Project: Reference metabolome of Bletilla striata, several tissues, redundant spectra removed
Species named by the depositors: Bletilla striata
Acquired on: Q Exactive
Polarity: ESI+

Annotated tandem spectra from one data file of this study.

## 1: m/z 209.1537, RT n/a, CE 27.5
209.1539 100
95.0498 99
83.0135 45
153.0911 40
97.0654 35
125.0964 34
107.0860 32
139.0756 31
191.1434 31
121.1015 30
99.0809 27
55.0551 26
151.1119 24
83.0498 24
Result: Likely formula C13H20O2 ([M+H]+, ion C13H21O2+).
Peak assignments: 55.0551: C4H7+ | 83.0135: C4H3O2+ | 83.0498: C5H7O+ | 95.0498: C6H7O+ | 97.0654: C6H9O+ | 99.0809: C6H11O+ | 107.0860: C8H11+ | 121.1015: C9H13+ loss of C4H8O2 | 125.0964: C8H13O+ loss of C5H8O | 139.0756: C8H11O2+ loss of C5H10 | 151.1119: C10H15O+ loss of C3H6O | 153.0911: C9H13O2+ loss of C4H8 | 191.1434: C13H19O+ loss of H2O | 209.1539: C13H21O2+ precursor

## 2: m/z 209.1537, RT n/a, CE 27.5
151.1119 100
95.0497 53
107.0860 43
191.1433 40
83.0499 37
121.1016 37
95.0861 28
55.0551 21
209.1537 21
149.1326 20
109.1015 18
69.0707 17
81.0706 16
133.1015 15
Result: Composition C13H21O2+; not identified further.
Peak assignments: 55.0551: C4H7+ | 69.0707: C5H9+ | 81.0706: C6H9+ | 83.0499: C5H7O+ | 95.0497: C6H7O+ | 95.0861: C7H11+ | 107.0860: C8H11+ | 109.1015: C8H13+ | 121.1016: C9H13+ loss of C4H8O2 | 133.1015: C10H13+ loss of C3H8O2 | 149.1326: C11H17+ loss of C2H4O2 | 151.1119: C10H15O+ loss of C3H6O | 191.1433: C13H19O+ loss of H2O | 209.1537: C13H21O2+ precursor

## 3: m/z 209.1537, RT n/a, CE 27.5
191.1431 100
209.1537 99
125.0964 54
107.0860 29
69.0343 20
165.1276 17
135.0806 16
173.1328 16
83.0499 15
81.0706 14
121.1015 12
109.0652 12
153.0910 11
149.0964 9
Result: Composition C13H21O2+; not identified further.
Peak assignments: 69.0343: C4H5O+ | 81.0706: C6H9+ | 83.0499: C5H7O+ | 107.0860: C8H11+ | 109.0652: C7H9O+ | 121.1015: C9H13+ loss of C4H8O2 | 125.0964: C8H13O+ loss of C5H8O | 135.0806: C9H11O+ loss of C4H10O | 149.0964: C10H13O+ loss of C3H8O | 153.0910: C9H13O2+ loss of C4H8 | 165.1276: C11H17O+ loss of C2H4O | 173.1328: C13H17+ loss of 2 H2O | 191.1431: C13H19O+ loss of H2O | 209.1537: C13H21O2+ precursor

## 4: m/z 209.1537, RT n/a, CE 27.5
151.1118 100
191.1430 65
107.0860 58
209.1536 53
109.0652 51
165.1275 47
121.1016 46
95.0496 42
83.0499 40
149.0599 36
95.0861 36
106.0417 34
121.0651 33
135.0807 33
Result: Composition C13H21O2+; not identified further.
Peak assignments: 83.0499: C5H7O+ | 95.0496: C6H7O+ | 95.0861: C7H11+ | 106.0417: C7H6O+• | 107.0860: C8H11+ | 109.0652: C7H9O+ | 121.0651: C8H9O+ loss of C5H12O | 121.1016: C9H13+ loss of C4H8O2 | 135.0807: C9H11O+ loss of C4H10O | 151.1118: C10H15O+ loss of C3H6O | 165.1275: C11H17O+ loss of C2H4O | 191.1430: C13H19O+ loss of H2O | 209.1536: C13H21O2+ precursor

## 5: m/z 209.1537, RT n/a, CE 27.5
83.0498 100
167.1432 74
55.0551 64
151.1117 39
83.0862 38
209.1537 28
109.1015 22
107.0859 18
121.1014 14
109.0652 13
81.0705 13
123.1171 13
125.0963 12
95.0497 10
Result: Composition C13H21O2+; not identified further.
Peak assignments: 55.0551: C4H7+ | 81.0705: C6H9+ | 83.0498: C5H7O+ | 83.0862: C6H11+ | 95.0497: C6H7O+ | 107.0859: C8H11+ | 109.0652: C7H9O+ | 109.1015: C8H13+ | 121.1014: C9H13+ loss of C4H8O2 | 123.1171: C9H15+ loss of C4H6O2 | 125.0963: C8H13O+ loss of C5H8O | 151.1117: C10H15O+ loss of C3H6O | 167.1432: C11H19O+ loss of C2H2O | 209.1537: C13H21O2+ precursor

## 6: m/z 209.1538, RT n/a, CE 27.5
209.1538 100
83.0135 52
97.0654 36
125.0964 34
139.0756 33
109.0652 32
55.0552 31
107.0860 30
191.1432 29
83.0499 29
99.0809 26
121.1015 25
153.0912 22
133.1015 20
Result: Composition C13H21O2+; not identified further.
Peak assignments: 55.0552: C4H7+ | 83.0135: C4H3O2+ | 83.0499: C5H7O+ | 97.0654: C6H9O+ | 99.0809: C6H11O+ | 107.0860: C8H11+ | 109.0652: C7H9O+ | 121.1015: C9H13+ loss of C4H8O2 | 125.0964: C8H13O+ loss of C5H8O | 133.1015: C10H13+ loss of C3H8O2 | 139.0756: C8H11O2+ loss of C5H10 | 153.0912: C9H13O2+ loss of C4H8 | 191.1432: C13H19O+ loss of H2O | 209.1538: C13H21O2+ precursor

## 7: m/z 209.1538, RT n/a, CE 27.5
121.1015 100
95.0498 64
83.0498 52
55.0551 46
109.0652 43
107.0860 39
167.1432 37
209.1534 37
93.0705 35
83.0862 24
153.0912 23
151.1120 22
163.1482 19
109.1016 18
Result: Composition C13H21O2+; not identified further.
Peak assignments: 55.0551: C4H7+ | 83.0498: C5H7O+ | 83.0862: C6H11+ | 93.0705: C7H9+ | 95.0498: C6H7O+ | 107.0860: C8H11+ | 109.0652: C7H9O+ | 109.1016: C8H13+ | 121.1015: C9H13+ loss of C4H8O2 | 151.1120: C10H15O+ loss of C3H6O | 153.0912: C9H13O2+ loss of C4H8 | 163.1482: C12H19+ loss of CH2O2 | 167.1432: C11H19O+ loss of C2H2O | 209.1534: C13H21O2+ precursor

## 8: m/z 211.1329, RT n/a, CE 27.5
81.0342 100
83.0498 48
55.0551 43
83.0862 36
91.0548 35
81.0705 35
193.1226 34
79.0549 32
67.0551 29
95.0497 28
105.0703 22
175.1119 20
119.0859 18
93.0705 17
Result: Composition C12H19O3+; not identified further.
Chance of each structure for C12H18O3 [M+H]+: 2-furan-octanoic acid, O=C(O)CCCCCCCc1ccco1 (0.47) | other (0.53)
Peak assignments: 55.0551: C4H7+ | 67.0551: C5H7+ | 79.0549: C6H7+ | 81.0342: C5H5O+ | 81.0705: C6H9+ | 83.0498: C5H7O+ | 83.0862: C6H11+ | 91.0548: C7H7+ | 93.0705: C7H9+ | 95.0497: C6H7O+ | 105.0703: C8H9+ | 119.0859: C9H11+ loss of C3H8O3 | 175.1119: C12H15O+ loss of 2 H2O | 193.1226: C12H17O2+ loss of H2O

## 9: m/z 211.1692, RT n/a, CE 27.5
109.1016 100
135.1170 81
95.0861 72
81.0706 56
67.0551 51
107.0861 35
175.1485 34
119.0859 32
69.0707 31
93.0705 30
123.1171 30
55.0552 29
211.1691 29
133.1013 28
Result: Composition C13H23O2+; not identified further.
Peak assignments: 55.0552: C4H7+ | 67.0551: C5H7+ | 69.0707: C5H9+ | 81.0706: C6H9+ | 93.0705: C7H9+ | 95.0861: C7H11+ | 107.0861: C8H11+ | 109.1016: C8H13+ | 123.1171: C9H15+ loss of C4H8O2 | 133.1013: C10H13+ loss of C3H10O2 | 135.1170: C10H15+ loss of C3H8O2 | 175.1485: C13H19+ loss of 2 H2O | 211.1691: C13H23O2+ precursor

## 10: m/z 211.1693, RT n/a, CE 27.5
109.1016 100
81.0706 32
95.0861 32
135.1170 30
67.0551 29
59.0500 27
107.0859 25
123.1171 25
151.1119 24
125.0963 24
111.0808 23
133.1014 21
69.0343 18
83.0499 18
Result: Composition C13H23O2+; not identified further.
Peak assignments: 59.0500: C3H7O+ | 67.0551: C5H7+ | 69.0343: C4H5O+ | 81.0706: C6H9+ | 83.0499: C5H7O+ | 95.0861: C7H11+ | 107.0859: C8H11+ | 109.1016: C8H13+ | 111.0808: C7H11O+ | 123.1171: C9H15+ loss of C4H8O2 | 125.0963: C8H13O+ loss of C5H10O | 133.1014: C10H13+ loss of C3H10O2 | 135.1170: C10H15+ loss of C3H8O2 | 151.1119: C10H15O+ loss of C3H8O

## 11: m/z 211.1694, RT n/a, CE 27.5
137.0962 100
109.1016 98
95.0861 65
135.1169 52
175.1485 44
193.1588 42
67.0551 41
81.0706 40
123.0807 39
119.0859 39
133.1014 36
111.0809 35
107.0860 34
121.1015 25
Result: Composition C13H23O2+; not identified further.
Peak assignments: 67.0551: C5H7+ | 81.0706: C6H9+ | 95.0861: C7H11+ | 107.0860: C8H11+ | 109.1016: C8H13+ | 111.0809: C7H11O+ | 121.1015: C9H13+ loss of C4H10O2 | 123.0807: C8H11O+ loss of C5H12O | 133.1014: C10H13+ loss of C3H10O2 | 135.1169: C10H15+ loss of C3H8O2 | 137.0962: C9H13O+ loss of C4H10O | 175.1485: C13H19+ loss of 2 H2O | 193.1588: C13H21O+ loss of H2O

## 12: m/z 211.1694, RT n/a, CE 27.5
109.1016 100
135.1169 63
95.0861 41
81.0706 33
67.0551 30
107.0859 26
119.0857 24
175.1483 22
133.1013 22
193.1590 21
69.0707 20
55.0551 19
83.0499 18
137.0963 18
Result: Composition C13H23O2+; not identified further.
Peak assignments: 55.0551: C4H7+ | 67.0551: C5H7+ | 69.0707: C5H9+ | 81.0706: C6H9+ | 83.0499: C5H7O+ | 95.0861: C7H11+ | 107.0859: C8H11+ | 109.1016: C8H13+ | 133.1013: C10H13+ loss of C3H10O2 | 135.1169: C10H15+ loss of C3H8O2 | 137.0963: C9H13O+ loss of C4H10O | 175.1483: C13H19+ loss of 2 H2O | 193.1590: C13H21O+ loss of H2O

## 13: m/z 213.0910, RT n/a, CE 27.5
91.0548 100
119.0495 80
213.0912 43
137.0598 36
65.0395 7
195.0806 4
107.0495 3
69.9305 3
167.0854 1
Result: Composition C14H13O2+; not identified further.
Peak assignments: 65.0395: C5H5+ | 91.0548: C7H7+ | 119.0495: C8H7O+ loss of C6H6O | 137.0598: C8H9O2+ loss of C6H4 | 213.0912: C14H13O2+ precursor

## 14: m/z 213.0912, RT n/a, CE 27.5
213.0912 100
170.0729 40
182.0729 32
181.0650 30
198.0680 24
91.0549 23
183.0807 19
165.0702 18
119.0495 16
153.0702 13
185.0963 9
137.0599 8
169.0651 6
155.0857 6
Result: Composition C14H13O2+; not identified further.
Peak assignments: 91.0549: C7H7+ | 119.0495: C8H7O+ loss of C6H6O | 137.0599: C8H9O2+ loss of C6H4 | 153.0702: C12H9+ loss of C2H4O2 | 155.0857: C12H11+ loss of C2H2O2 | 165.0702: C13H9+ loss of CH4O2 | 169.0651: C12H9O+ loss of C2H4O | 170.0729: C12H10O+• | 181.0650: C13H9O+ loss of CH4O | 182.0729: C13H10O+• | 183.0807: C13H11O+ loss of CH2O | 185.0963: C13H13O+ loss of CO | 198.0680: C13H10O2+• | 213.0912: C14H13O2+ precursor

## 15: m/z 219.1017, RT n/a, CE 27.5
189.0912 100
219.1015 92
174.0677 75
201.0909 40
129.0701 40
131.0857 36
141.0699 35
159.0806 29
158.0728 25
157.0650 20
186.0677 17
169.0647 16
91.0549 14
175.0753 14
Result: Composition C13H15O3+; not identified further.
Peak assignments: 91.0549: C7H7+ | 129.0701: C10H9+ loss of C3H6O3 | 131.0857: C10H11+ loss of C3H4O3 | 141.0699: C11H9+ loss of C2H6O3 | 157.0650: C11H9O+ loss of C2H6O2 | 158.0728: C11H10O+• | 159.0806: C11H11O+ loss of C2H4O2 | 169.0647: C12H9O+ loss of CH6O2 | 174.0677: C11H10O2+• | 175.0753: C11H11O2+ loss of C2H4O | 186.0677: C12H10O2+• | 189.0912: C12H13O2+ loss of CH2O | 201.0909: C13H13O2+ loss of H2O | 219.1015: C13H15O3+ precursor

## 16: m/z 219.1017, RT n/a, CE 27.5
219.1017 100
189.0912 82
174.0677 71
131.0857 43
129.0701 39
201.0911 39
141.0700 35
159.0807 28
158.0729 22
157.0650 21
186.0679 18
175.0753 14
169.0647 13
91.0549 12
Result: Composition C13H15O3+; not identified further.
Peak assignments: 91.0549: C7H7+ | 129.0701: C10H9+ loss of C3H6O3 | 131.0857: C10H11+ loss of C3H4O3 | 141.0700: C11H9+ loss of C2H6O3 | 157.0650: C11H9O+ loss of C2H6O2 | 158.0729: C11H10O+• | 159.0807: C11H11O+ loss of C2H4O2 | 169.0647: C12H9O+ loss of CH6O2 | 174.0677: C11H10O2+• | 175.0753: C11H11O2+ loss of C2H4O | 186.0679: C12H10O2+• | 189.0912: C12H13O2+ loss of CH2O | 201.0911: C13H13O2+ loss of H2O | 219.1017: C13H15O3+ precursor

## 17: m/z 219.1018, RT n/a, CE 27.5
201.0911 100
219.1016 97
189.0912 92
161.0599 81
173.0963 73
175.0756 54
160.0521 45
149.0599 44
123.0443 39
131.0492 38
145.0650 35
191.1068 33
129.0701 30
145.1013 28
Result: Composition C13H15O3+; not identified further.
Peak assignments: 123.0443: C7H7O2+ loss of C6H8O | 129.0701: C10H9+ loss of C3H6O3 | 131.0492: C9H7O+ loss of C4H8O2 | 145.0650: C10H9O+ loss of C3H6O2 | 145.1013: C11H13+ loss of C2H2O3 | 149.0599: C9H9O2+ loss of C4H6O | 160.0521: C10H8O2+• | 161.0599: C10H9O2+ loss of C3H6O | 173.0963: C12H13O+ loss of CH2O2 | 175.0756: C11H11O2+ loss of C2H4O | 189.0912: C12H13O2+ loss of CH2O | 191.1068: C12H15O2+ loss of CO | 201.0911: C13H13O2+ loss of H2O | 219.1016: C13H15O3+ precursor

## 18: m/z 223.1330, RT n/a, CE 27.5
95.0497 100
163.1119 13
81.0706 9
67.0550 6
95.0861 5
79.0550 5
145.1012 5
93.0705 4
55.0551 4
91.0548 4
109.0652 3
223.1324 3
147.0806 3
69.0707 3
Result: Composition C13H19O3+; not identified further.
Peak assignments: 55.0551: C4H7+ | 67.0550: C5H7+ | 79.0550: C6H7+ | 81.0706: C6H9+ | 93.0705: C7H9+ | 95.0497: C6H7O+ | 95.0861: C7H11+ | 145.1012: C11H13+ loss of C2H6O3 | 163.1119: C11H15O+ loss of C2H4O2 | 223.1324: C13H19O3+ precursor

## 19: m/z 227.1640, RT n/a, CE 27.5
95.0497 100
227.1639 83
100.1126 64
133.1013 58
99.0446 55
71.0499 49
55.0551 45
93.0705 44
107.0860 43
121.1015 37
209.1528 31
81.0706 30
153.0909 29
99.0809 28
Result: Likely formula C13H22O3 ([M+H]+, ion C13H23O3+).
Peak assignments: 55.0551: C4H7+ | 71.0499: C4H7O+ | 81.0706: C6H9+ | 93.0705: C7H9+ | 95.0497: C6H7O+ | 99.0446: C5H7O2+ | 99.0809: C6H11O+ | 107.0860: C8H11+ | 121.1015: C9H13+ | 133.1013: C10H13+ loss of C3H10O3 | 153.0909: C9H13O2+ loss of C4H10O | 227.1639: C13H23O3+ precursor

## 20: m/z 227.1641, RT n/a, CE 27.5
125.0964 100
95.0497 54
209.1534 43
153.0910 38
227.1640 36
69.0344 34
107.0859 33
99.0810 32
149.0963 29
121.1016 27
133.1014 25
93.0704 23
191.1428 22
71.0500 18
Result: Composition C13H23O3+; not identified further.
Peak assignments: 69.0344: C4H5O+ | 71.0500: C4H7O+ | 93.0704: C7H9+ | 95.0497: C6H7O+ | 99.0810: C6H11O+ | 107.0859: C8H11+ | 121.1016: C9H13+ | 125.0964: C8H13O+ | 133.1014: C10H13+ loss of C3H10O3 | 149.0963: C10H13O+ loss of C3H10O2 | 153.0910: C9H13O2+ loss of C4H10O | 191.1428: C13H19O+ loss of 2 H2O | 209.1534: C13H21O2+ loss of H2O | 227.1640: C13H23O3+ precursor

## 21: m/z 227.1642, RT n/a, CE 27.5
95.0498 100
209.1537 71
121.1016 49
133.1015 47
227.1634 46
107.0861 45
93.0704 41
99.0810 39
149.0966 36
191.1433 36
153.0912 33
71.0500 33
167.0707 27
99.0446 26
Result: Likely formula C13H22O3 ([M+H]+, ion C13H23O3+).
Peak assignments: 71.0500: C4H7O+ | 93.0704: C7H9+ | 95.0498: C6H7O+ | 99.0446: C5H7O2+ | 99.0810: C6H11O+ | 107.0861: C8H11+ | 121.1016: C9H13+ | 133.1015: C10H13+ loss of C3H10O3 | 149.0966: C10H13O+ loss of C3H10O2 | 153.0912: C9H13O2+ loss of C4H10O | 191.1433: C13H19O+ loss of 2 H2O | 209.1537: C13H21O2+ loss of H2O | 227.1634: C13H23O3+ precursor

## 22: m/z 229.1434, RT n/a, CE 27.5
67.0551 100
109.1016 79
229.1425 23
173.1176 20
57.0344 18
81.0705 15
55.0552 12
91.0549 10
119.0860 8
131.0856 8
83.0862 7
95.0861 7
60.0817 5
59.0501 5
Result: Likely formula C12H20O4 ([M+H]+, ion C12H21O4+).
Peak assignments: 55.0552: C4H7+ | 57.0344: C3H5O+ | 59.0501: C3H7O+ | 67.0551: C5H7+ | 81.0705: C6H9+ | 83.0862: C6H11+ | 91.0549: C7H7+ | 95.0861: C7H11+ | 109.1016: C8H13+ | 119.0860: C9H11+ | 131.0856: C10H11+ loss of C2H10O4 | 173.1176: C9H17O3+ loss of C3H4O | 229.1425: C12H21O4+ precursor

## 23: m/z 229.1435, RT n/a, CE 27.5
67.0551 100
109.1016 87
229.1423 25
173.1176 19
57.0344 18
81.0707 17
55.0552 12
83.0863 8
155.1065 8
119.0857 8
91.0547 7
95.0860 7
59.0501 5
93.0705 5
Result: Likely formula C12H20O4 ([M+H]+, ion C12H21O4+).
Peak assignments: 55.0552: C4H7+ | 57.0344: C3H5O+ | 59.0501: C3H7O+ | 67.0551: C5H7+ | 81.0707: C6H9+ | 83.0863: C6H11+ | 91.0547: C7H7+ | 93.0705: C7H9+ | 95.0860: C7H11+ | 109.1016: C8H13+ | 119.0857: C9H11+ | 155.1065: C9H15O2+ loss of C3H6O2 | 173.1176: C9H17O3+ loss of C3H4O | 229.1423: C12H21O4+ precursor

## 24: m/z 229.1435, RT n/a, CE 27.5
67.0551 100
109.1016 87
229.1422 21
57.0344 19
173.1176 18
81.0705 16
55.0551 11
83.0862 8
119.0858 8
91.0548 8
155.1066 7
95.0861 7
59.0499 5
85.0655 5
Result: Likely formula C12H20O4 ([M+H]+, ion C12H21O4+).
Peak assignments: 55.0551: C4H7+ | 57.0344: C3H5O+ | 59.0499: C3H7O+ | 67.0551: C5H7+ | 81.0705: C6H9+ | 83.0862: C6H11+ | 85.0655: C5H9O+ | 91.0548: C7H7+ | 95.0861: C7H11+ | 109.1016: C8H13+ | 119.0858: C9H11+ | 155.1066: C9H15O2+ loss of C3H6O2 | 173.1176: C9H17O3+ loss of C3H4O | 229.1422: C12H21O4+ precursor

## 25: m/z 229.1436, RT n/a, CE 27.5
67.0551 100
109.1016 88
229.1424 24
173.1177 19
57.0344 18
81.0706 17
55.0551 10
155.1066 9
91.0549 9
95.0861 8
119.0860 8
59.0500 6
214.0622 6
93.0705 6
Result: Likely formula C12H20O4 ([M+H]+, ion C12H21O4+).
Peak assignments: 55.0551: C4H7+ | 57.0344: C3H5O+ | 59.0500: C3H7O+ | 67.0551: C5H7+ | 81.0706: C6H9+ | 91.0549: C7H7+ | 93.0705: C7H9+ | 95.0861: C7H11+ | 109.1016: C8H13+ | 119.0860: C9H11+ | 155.1066: C9H15O2+ loss of C3H6O2 | 173.1177: C9H17O3+ loss of C3H4O | 229.1424: C12H21O4+ precursor

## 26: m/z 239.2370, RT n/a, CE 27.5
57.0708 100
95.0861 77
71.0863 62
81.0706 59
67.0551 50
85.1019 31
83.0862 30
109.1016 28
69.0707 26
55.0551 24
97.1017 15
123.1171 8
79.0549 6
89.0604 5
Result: Composition C16H31O+; not identified further.
Peak assignments: 55.0551: C4H7+ | 57.0708: C4H9+ | 67.0551: C5H7+ | 69.0707: C5H9+ | 71.0863: C5H11+ | 79.0549: C6H7+ | 81.0706: C6H9+ | 83.0862: C6H11+ | 85.1019: C6H13+ | 95.0861: C7H11+ | 97.1017: C7H13+ | 109.1016: C8H13+ | 123.1171: C9H15+

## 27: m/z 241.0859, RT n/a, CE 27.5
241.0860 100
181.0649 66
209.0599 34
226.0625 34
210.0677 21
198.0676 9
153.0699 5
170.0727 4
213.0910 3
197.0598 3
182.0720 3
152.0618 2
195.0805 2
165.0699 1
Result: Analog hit: Kawain | COC1=CC(=O)OC(C=Cc2ccccc2)C1 | [M+H-H2O]+ | delta +27.9949 | +CO. Ion formula C15H13O3+. Treat the relationship as a lead only.
Peak assignments: 153.0699: C12H9+ loss of C3H4O3 | 165.0699: C13H9+ loss of C2H4O3 | 181.0649: C13H9O+ loss of C2H4O2 | 195.0805: C14H11O+ loss of CH2O2 | 197.0598: C13H9O2+ loss of C2H4O | 198.0676: C13H10O2+• | 209.0599: C14H9O2+ loss of CH4O | 210.0677: C14H10O2+• | 213.0910: C14H13O2+ loss of CO | 226.0625: C14H10O3+• | 241.0860: C15H13O3+ precursor

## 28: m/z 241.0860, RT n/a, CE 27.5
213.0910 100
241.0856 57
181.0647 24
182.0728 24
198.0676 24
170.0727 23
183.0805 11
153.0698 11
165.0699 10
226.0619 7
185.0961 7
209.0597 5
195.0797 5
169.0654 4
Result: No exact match. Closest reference: Kawain, COC1=CC(=O)OC(C=Cc2ccccc2)C1 ([M+H-H2O]+ 213.0910), shifted by +27.9949 (+CO). Ion formula C15H13O3+. The link is tentative.
Peak assignments: 153.0698: C12H9+ loss of C3H4O3 | 165.0699: C13H9+ loss of C2H4O3 | 169.0654: C12H9O+ loss of C3H4O2 | 170.0727: C12H10O+• | 181.0647: C13H9O+ loss of C2H4O2 | 182.0728: C13H10O+• | 183.0805: C13H11O+ loss of C2H2O2 | 185.0961: C13H13O+ loss of C2O2 | 198.0676: C13H10O2+• | 209.0597: C14H9O2+ loss of CH4O | 213.0910: C14H13O2+ loss of CO | 241.0856: C15H13O3+ precursor

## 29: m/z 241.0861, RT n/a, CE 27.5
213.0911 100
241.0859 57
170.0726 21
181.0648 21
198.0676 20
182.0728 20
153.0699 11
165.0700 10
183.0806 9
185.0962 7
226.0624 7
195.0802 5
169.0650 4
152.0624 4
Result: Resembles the [M+H-H2O]+ spectrum of Kawain (COC1=CC(=O)OC(C=Cc2ccccc2)C1, m/z 213.0910); the precursor differs by +CO. That gives C15H13O3+. The scaffold is a hypothesis.
Peak assignments: 153.0699: C12H9+ loss of C3H4O3 | 165.0700: C13H9+ loss of C2H4O3 | 169.0650: C12H9O+ loss of C3H4O2 | 170.0726: C12H10O+• | 181.0648: C13H9O+ loss of C2H4O2 | 182.0728: C13H10O+• | 183.0806: C13H11O+ loss of C2H2O2 | 185.0962: C13H13O+ loss of C2O2 | 195.0802: C14H11O+ loss of CH2O2 | 198.0676: C13H10O2+• | 213.0911: C14H13O2+ loss of CO | 241.0859: C15H13O3+ precursor

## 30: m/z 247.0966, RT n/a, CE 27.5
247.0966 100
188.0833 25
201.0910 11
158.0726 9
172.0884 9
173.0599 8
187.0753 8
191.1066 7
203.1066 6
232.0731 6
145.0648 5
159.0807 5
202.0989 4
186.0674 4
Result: Composition C14H15O4+; not identified further.
Chance of each structure for C14H14O4 [M+H]+: 3-[2-(3,4-dimethoxyphenyl)ethenyl]-2H-furan-5-one, COc1ccc(C=CC2=CC(=O)OC2)cc1OC (0.10) | other (0.90)
Peak assignments: 145.0648: C10H9O+ | 158.0726: C11H10O+• | 159.0807: C11H11O+ loss of C3H4O3 | 172.0884: C12H12O+• | 173.0599: C11H9O2+ loss of C3H6O2 | 186.0674: C12H10O2+• | 187.0753: C12H11O2+ loss of C2H4O2 | 188.0833: C12H12O2+• | 191.1066: C12H15O2+ loss of C2O2 | 201.0910: C13H13O2+ loss of CH2O2 | 202.0989: C13H14O2+• | 203.1066: C13H15O2+ loss of CO2 | 232.0731: C13H12O4+• | 247.0966: C14H15O4+ precursor

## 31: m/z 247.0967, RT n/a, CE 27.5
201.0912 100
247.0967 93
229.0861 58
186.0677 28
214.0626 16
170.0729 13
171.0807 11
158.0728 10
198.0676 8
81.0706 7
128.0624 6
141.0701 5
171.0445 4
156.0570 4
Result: Likely formula C14H14O4 ([M+H]+, ion C14H15O4+).
Chance of each structure for C14H14O4 [M+H]+: Torachrysone, COc1cc(O)c2c(O)c(C(C)=O)c(C)cc2c1 (0.11) | COc1cc(OC)c2c(O)c(C(C)=O)ccc2c1 (in silico) (0.09) | 1-(1-hydroxy-3,8-dimethoxynaphthalen-2-yl)ethanone, COc1cc2cccc(OC)c2c(O)c1C(C)=O (0.05) | other (0.75)
Peak assignments: 81.0706: C6H9+ | 141.0701: C11H9+ | 170.0729: C12H10O+• | 171.0445: C11H7O2+ loss of C3H8O2 | 171.0807: C12H11O+ loss of C2H4O3 | 186.0677: C12H10O2+• | 201.0912: C13H13O2+ loss of CH2O2 | 214.0626: C13H10O3+• | 229.0861: C14H13O3+ loss of H2O | 247.0967: C14H15O4+ precursor

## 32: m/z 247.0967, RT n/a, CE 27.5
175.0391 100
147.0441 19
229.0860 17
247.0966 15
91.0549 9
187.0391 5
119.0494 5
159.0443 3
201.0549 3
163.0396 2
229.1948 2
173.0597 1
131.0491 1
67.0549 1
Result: Likely formula C14H14O4 ([M+H]+, ion C14H15O4+).
Chance of each structure for C14H14O4 [M+H]+: CC1(C)Oc2ccc3ccc(=O)oc3c2CC1O (0.28) | columbianetin, CC(C)(O)C1Cc2c(ccc3ccc(=O)oc23)O1 (0.14) | CC1(CO)CCc2c(ccc3ccc(=O)oc23)O1 (0.11) | CC(CO)C1Cc2c(ccc3ccc(=O)oc23)O1 (in silico) (0.08) | CC1(C)OC1Cc1c(O)ccc2ccc(=O)oc12 (0.03) | other (0.36)
Peak assignments: 91.0549: C7H7+ | 119.0494: C8H7O+ | 147.0441: C9H7O2+ | 175.0391: C10H7O3+ loss of C4H8O | 187.0391: C11H7O3+ loss of C3H8O | 229.0860: C14H13O3+ loss of H2O | 247.0966: C14H15O4+ precursor

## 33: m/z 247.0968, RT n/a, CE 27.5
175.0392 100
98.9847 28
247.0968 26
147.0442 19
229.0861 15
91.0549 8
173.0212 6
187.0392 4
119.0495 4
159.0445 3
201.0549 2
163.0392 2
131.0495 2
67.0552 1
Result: Likely formula C14H14O4 ([M+H]+, ion C14H15O4+). Class: Coumarins and derivatives.
Chance of each structure for C14H14O4 [M+H]+: CC1(C)Oc2ccc3ccc(=O)oc3c2CC1O (0.28) | columbianetin, CC(C)(O)C1Cc2c(ccc3ccc(=O)oc23)O1 (0.14) | CC1(CO)CCc2c(ccc3ccc(=O)oc23)O1 (0.11) | CC(CO)C1Cc2c(ccc3ccc(=O)oc23)O1 (in silico) (0.08) | CC1(C)OC1Cc1c(O)ccc2ccc(=O)oc12 (0.03) | other (0.36)
Peak assignments: 91.0549: C7H7+ | 147.0442: C9H7O2+ | 175.0392: C10H7O3+ loss of C4H8O | 187.0392: C11H7O3+ loss of C3H8O | 229.0861: C14H13O3+ loss of H2O | 247.0968: C14H15O4+ precursor
